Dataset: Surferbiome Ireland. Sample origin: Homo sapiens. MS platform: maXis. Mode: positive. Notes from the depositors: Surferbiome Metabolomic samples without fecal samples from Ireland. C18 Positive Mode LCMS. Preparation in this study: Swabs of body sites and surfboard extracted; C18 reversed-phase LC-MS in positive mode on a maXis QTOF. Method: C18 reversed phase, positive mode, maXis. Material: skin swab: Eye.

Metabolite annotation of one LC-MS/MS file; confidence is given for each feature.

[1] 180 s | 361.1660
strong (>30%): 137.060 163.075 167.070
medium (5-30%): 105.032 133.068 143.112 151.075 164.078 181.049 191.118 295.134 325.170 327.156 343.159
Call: The ion is C20H25O6+. Estimated probability 0.99.
Fragment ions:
m/z 295.134 C19H19O3+
m/z 181.049 C9H9O4+
m/z 167.070 C9H11O3+
m/z 163.075 C10H11O2+
m/z 151.075 C9H11O2+
m/z 137.060 C8H9O2+

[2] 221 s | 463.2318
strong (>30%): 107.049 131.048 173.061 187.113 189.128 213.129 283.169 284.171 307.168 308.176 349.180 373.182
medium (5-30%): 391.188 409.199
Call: C25H35O8+; most likely C25H34O8 as [M+H]+. No structure assigned. Estimated probability 0.94.
Ranked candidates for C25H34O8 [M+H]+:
OCC1OC(OC(CCCCc2ccc(O)cc2)CCc2ccc(O)cc2)C(O)C(O)C1O 0.10
not listed 0.90
Fragment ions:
m/z 409.199 C25H29O5+
m/z 391.188 C25H27O4+
m/z 373.182 C25H25O3+
m/z 349.180 C23H25O3+
m/z 308.176 C21H24O2+•
m/z 283.169 C19H23O2+
m/z 189.128 C13H17O+
m/z 187.113 C13H15O+
m/z 131.048 C9H7O+
m/z 107.049 C7H7O+

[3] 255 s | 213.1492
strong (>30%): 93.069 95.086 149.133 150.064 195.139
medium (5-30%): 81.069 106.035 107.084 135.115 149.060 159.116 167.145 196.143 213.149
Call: The ion is C12H21O3+. Estimated probability 1.00.
Fragment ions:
m/z 213.149 C12H21O3+ precursor
m/z 195.139 C12H19O2+
m/z 159.116 C12H15+
m/z 149.133 C11H17+
m/z 95.086 C7H11+
m/z 93.069 C7H9+
m/z 81.069 C6H9+

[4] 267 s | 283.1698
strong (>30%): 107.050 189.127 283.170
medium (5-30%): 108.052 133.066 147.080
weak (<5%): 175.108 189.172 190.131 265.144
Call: The ion is C19H23O2+. Estimated probability 1.00.
Ranked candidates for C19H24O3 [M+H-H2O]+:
Centrolobol, Oc1ccc(CCCCC(O)CCc2ccc(O)cc2)cc1 0.10
not listed 0.90
Fragment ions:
m/z 283.170 C19H23O2+ precursor
m/z 189.127 C13H17O+
m/z 147.080 C10H11O+
m/z 133.066 C9H9O+
m/z 107.050 C7H7O+

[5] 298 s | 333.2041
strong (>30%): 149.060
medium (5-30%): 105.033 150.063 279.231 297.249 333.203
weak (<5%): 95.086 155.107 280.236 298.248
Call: The ion is C18H30NaO4+. Another ion of the same compound would help confirm this. Estimated probability 0.96.
Fragment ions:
m/z 333.203 C18H30NaO4+ precursor
m/z 149.060 C9H9O2+
m/z 105.033 C7H5O+
m/z 95.086 C7H11+

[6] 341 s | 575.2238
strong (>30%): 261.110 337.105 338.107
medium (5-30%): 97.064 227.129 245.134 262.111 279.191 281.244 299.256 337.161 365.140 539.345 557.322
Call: No annotation.

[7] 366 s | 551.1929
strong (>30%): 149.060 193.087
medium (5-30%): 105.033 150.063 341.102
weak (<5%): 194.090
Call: C30H31O10+; most likely C30H30O10 as [M+H]+. No structure assigned. Class: Benzene and substituted derivatives. Estimated probability 0.98.
Ranked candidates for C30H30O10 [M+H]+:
O=C(OCCOCCOC(=O)c1ccccc1C(=O)OCCOCCOC(=O)c1ccccc1)c1ccccc1 (in silico) 0.22
not listed 0.78
Fragment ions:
m/z 341.102 C19H17O6+
m/z 193.087 C11H13O3+
m/z 149.060 C9H9O2+
m/z 105.033 C7H5O+
